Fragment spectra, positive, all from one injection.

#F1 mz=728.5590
95.0841,"9" C7H11+
135.1191,"16"
146.9883,"7"
164.0077,"7"
184.0746,"43"
307.2991,"14" C21H39O+
337.2735,"56" C21H37O3+
338.2825,"16"
339.2903,"100" C21H39O3+
340.2921,"17"
390.2802,"16" C27H36NO+
392.2959,"13" C27H38NO+
542.4916,"18" C36H64NO2+
589.5511,"15"
590.5508,"14" C38H72NO3+
666.4834,"13" C38H69NO6P+ (loss of C3H10O)
682.4755,"15"
725.5311,"8"
Identity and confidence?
Composition C41H79NO7P+; not identified further. Class: Glycerophospholipids. Confidence 1.00. RT 10.7 min.

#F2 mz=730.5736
97.1029,"6"
184.0747,"39"
265.2522,"12" C18H33O+
307.2985,"9" C21H39O+
308.2962,"6" C20H38NO+
337.2715,"50" C21H37O3+
338.2775,"14"
339.2884,"100" C21H39O3+
340.2936,"30"
390.2769,"7"
392.3033,"7"
393.2990,"8" C24H41O4+
587.5460,"10"
588.5327,"6" C38H70NO3+
589.5562,"30" C39H73O3+
589.6128,"9"
590.5638,"10" C35H77NO3P+
591.5605,"7"
Annotation?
Composition C41H81NO7P+; not identified further. Class: Glycerophospholipids. Confidence 1.00. RT 10.7 min.

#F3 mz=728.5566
109.1070,"7"
135.1153,"8" C10H15+
164.0167,"6"
184.0757,"22"
294.3156,"7" C20H40N+
307.3058,"7"
337.2729,"47" C21H37O3+
338.2737,"16"
339.2884,"100" C21H39O3+
340.2986,"11" C24H38N+
390.2726,"11" C20H41NO4P+
392.2920,"27"
542.4898,"7" C36H64NO2+
587.5342,"12" C39H71O3+
589.5486,"27"
666.4819,"12" C38H69NO6P+ (loss of C3H10O)
725.5291,"10"
726.5519,"7"
Annotation?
Composition C41H79NO7P+; not identified further. Class: Glycerophospholipids. Confidence 0.98. RT 10.8 min.

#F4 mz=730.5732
107.0853,"9" C8H11+
123.1162,"6" C9H15+
135.1190,"12"
184.0744,"33"
247.2412,"5" C18H31+
294.3104,"5"
307.3018,"8"
308.3078,"7"
337.2748,"45" C21H37O3+
338.2738,"17"
339.2898,"100" C21H39O3+
340.2951,"23"
390.2836,"6"
392.2929,"14"
587.5388,"13" C39H71O3+
589.5553,"19" C39H73O3+
590.5594,"12" C35H77NO3P+
591.5650,"8"
What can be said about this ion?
Composition C41H81NO7P+; not identified further. Class: Glycerophospholipids. Confidence 1.00. RT 10.8 min.

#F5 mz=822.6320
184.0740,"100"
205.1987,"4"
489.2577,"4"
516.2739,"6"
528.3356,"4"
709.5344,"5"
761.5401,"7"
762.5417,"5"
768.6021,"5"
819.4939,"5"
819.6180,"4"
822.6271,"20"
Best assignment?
Composition C46H90NNaO7P+; not identified further. Class: Glycerophospholipids. This ion alone may not settle the call. Confidence 0.95. RT 10.8 min.

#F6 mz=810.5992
146.9853,"5" C4H4O4P+
184.0738,"100"
185.0787,"9"
207.9988,"9"
605.5540,"7" C39H73O4+
627.5320,"6"
628.5294,"4" C38H71NNaO4+
751.5317,"10"
808.5850,"6"
810.5980,"14" C44H86NNaO8P+ precursor
What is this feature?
Composition C44H86NNaO8P+; not identified further. Class: Glycerophospholipids. Confidence 0.95. RT 10.8 min.

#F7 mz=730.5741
109.1028,"6"
184.0743,"44"
265.2534,"6" C18H33O+
289.2878,"5" C21H37+
294.3131,"6" C20H40N+
307.2955,"7"
337.2722,"52" C21H37O3+
338.2795,"11" C17H41NO3P+
339.2881,"100" C21H39O3+
340.2952,"20"
390.2716,"10"
391.2756,"6"
392.2922,"17"
587.5411,"7" C39H71O3+
588.5373,"6"
589.5562,"20" C39H73O3+
590.5567,"9"
591.5547,"8"
What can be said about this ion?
Composition C41H81NO7P+; not identified further. Class: Glycerophospholipids. Confidence 1.00. RT 10.8 min.

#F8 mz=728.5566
184.0717,"14"
265.2536,"7" C18H33O+
281.2743,"5"
294.3095,"8"
307.2971,"6" C21H39O+
308.3001,"6"
337.2715,"30" C21H37O3+
338.2768,"10"
339.2890,"100" C21H39O3+
340.2906,"12"
390.2756,"7"
392.3013,"9"
542.4944,"6" C36H64NO2+
562.5425,"6"
589.5516,"13" C39H73O3+
590.5606,"8"
682.4774,"6"
725.5264,"8"
Annotation?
Composition C41H79NO7P+; not identified further. Class: Glycerophospholipids. Confidence 0.91. RT 10.9 min.

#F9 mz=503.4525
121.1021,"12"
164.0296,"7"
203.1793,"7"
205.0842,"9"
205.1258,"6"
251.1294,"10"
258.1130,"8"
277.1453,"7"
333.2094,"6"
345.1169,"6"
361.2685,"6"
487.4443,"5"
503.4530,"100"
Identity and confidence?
No annotation. RT 10.9 min.

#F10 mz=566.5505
104.1062,"6"
115.0746,"9" C6H11O2+
121.0995,"6" C9H13+
132.1026,"7" C6H14NO2+
190.2281,"6"
252.2670,"17" C17H34N+
255.2412,"6"
264.2683,"100" C18H34N+
265.2762,"20"
282.2776,"32" C18H36NO+
299.3166,"9"
309.3209,"9"
310.3085,"17" C20H40NO+
311.3074,"10"
313.1666,"9"
333.2375,"5"
352.2947,"6"
408.3696,"6"
Identity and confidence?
ceramide; Cer 18:1;O2/18:0; C36H71NO3; [M+H]+. Double-bond positions are not determined. RT 10.9 min.

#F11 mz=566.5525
139.1136,"4"
179.0683,"5"
236.2370,"11" C16H30N+
249.1775,"4"
252.2675,"16" C17H34N+
253.2957,"6"
264.2677,"100" C18H34N+
265.2698,"11"
282.2780,"31" C18H36NO+
283.2845,"9"
299.3077,"6"
310.3124,"16" C20H40NO+
311.3123,"11"
Which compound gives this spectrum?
ceramide; Cer 18:1;O2/18:0; C36H71NO3; [M+H]+. RT 11.0 min.

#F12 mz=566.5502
236.2377,"7" C16H30N+
252.2660,"11" C17H34N+
264.2681,"100" C18H34N+
265.2679,"16"
282.2808,"16" C18H36NO+
310.3123,"6" C20H40NO+
What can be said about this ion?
Head-group and chain ions give ceramide: Cer 18:1;O2/18:0, C36H71NO3, [M+H]+. Double-bond positions are not determined. RT 11.0 min.

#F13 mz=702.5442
93.0708,"4" C7H9+
184.0742,"64"
266.2900,"5"
279.2682,"6" C19H35O+
339.2883,"100" C21H39O3+
340.2940,"29"
364.2628,"11"
Which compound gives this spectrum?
Composition C39H77NO7P+; not identified further. Class: Glycerophospholipids. Confidence 1.00. RT 11.2 min.

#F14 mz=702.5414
119.0850,"5" C9H11+
120.0890,"6"
135.1199,"4"
149.1349,"5"
184.0733,"52"
265.2498,"7" C18H33O+
266.2864,"7"
279.2655,"4" C19H35O+
339.2883,"100" C21H39O3+
340.2913,"18"
364.2577,"12" C18H39NO4P+
561.5221,"6" C37H69O3+
What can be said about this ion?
Composition C39H77NO7P+; not identified further. Class: Glycerophospholipids. Confidence 1.00. RT 11.3 min.

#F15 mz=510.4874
109.0995,"6" C8H13+
224.2401,"10"
225.2395,"5"
236.2368,"78" C16H30N+
237.2393,"18"
247.2533,"5"
252.2675,"14" C17H34N+
254.2492,"14" C16H32NO+
264.2679,"100" C18H34N+
265.2769,"6"
282.2784,"14" C18H36NO+
379.1659,"4"
Annotation?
[M+H]+ of Cer 32:1;O2, C32H63NO3 (rule-based lipid annotation). RT 11.3 min.

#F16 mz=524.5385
151.0794,"5"
173.0324,"5"
178.0972,"5"
184.0764,"12"
205.1179,"5"
219.1514,"4"
221.1182,"4"
256.2638,"23" C16H34NO+
268.2995,"100" C18H38N+
269.3038,"18"
275.1610,"5"
286.3075,"12" C18H40NO+
305.1506,"9"
320.1181,"7"
397.1773,"5"
425.2233,"5"
506.5287,"9" C34H68NO+ (loss of H2O)
522.5987,"5"
Which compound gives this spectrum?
Likely formula C34H69NO2 ([M+H]+, ion C34H70NO2+). Confidence 0.94. RT 11.4 min.
Chance of each structure for C34H69NO2 [M+H]+: N-[(2S,3R)-3-hydroxyoctadecan-2-yl]hexadecanamide, CCCCCCCCCCCCCCCC(=O)NC(C)C(O)CCCCCCCCCCCCCCC (0.11); something else (0.89)

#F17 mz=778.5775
184.0748,"100"
185.0819,"5" C9H13O4+
307.2989,"8" C21H39O+
308.3094,"5"
337.2752,"6"
356.0732,"5"
361.2745,"11" C23H37O3+
362.2764,"5"
387.2875,"8" C25H39O3+
389.3039,"34" C25H41O3+
390.3059,"6"
392.2950,"8"
573.5065,"4"
639.5615,"13"
640.5883,"7"
774.6399,"4"
775.6534,"5"
Annotation?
Composition C45H81NO7P+; not identified further. Class: Glycerophospholipids. Confidence 0.96. RT 11.7 min.

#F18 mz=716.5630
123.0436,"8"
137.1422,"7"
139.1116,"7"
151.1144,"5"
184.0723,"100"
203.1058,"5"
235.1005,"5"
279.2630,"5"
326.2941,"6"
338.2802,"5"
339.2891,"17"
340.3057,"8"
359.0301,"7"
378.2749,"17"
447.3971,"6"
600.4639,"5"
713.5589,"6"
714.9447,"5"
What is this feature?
No confident match or formula. RT 11.7 min.

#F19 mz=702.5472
111.1222,"5"
163.1488,"7" C12H19+
184.0752,"30"
247.2406,"5" C18H31+
265.2541,"5" C18H33O+
266.2882,"5"
279.2717,"9"
309.2982,"5"
339.2895,"100" C21H39O3+
340.2892,"25"
364.2636,"17" C25H34NO+
561.5194,"8" C37H69O3+
What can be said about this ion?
Composition C39H77NO7P+; not identified further. Class: Glycerophospholipids. Confidence 1.00. RT 11.8 min.

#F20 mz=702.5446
97.1030,"5"
135.1182,"7"
184.0741,"32"
265.2550,"5"
266.2854,"4" C18H36N+
279.2682,"10" C19H35O+
339.2899,"100" C21H39O3+
340.2935,"20"
341.2987,"5"
364.2617,"16"
What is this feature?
Composition C39H77NO7P+; not identified further. Class: Glycerophospholipids. Confidence 1.00. RT 11.8 min.

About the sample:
Source: Homo sapiens
Instrument: maXis
Clinical group: cystic fibrosis
Method: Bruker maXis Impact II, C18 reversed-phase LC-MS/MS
Material: sputum
Extract: ethyl acetate and methanol
Data set: Longitudinal CF Sputum Samples
Tags: Cystic Fibrosis
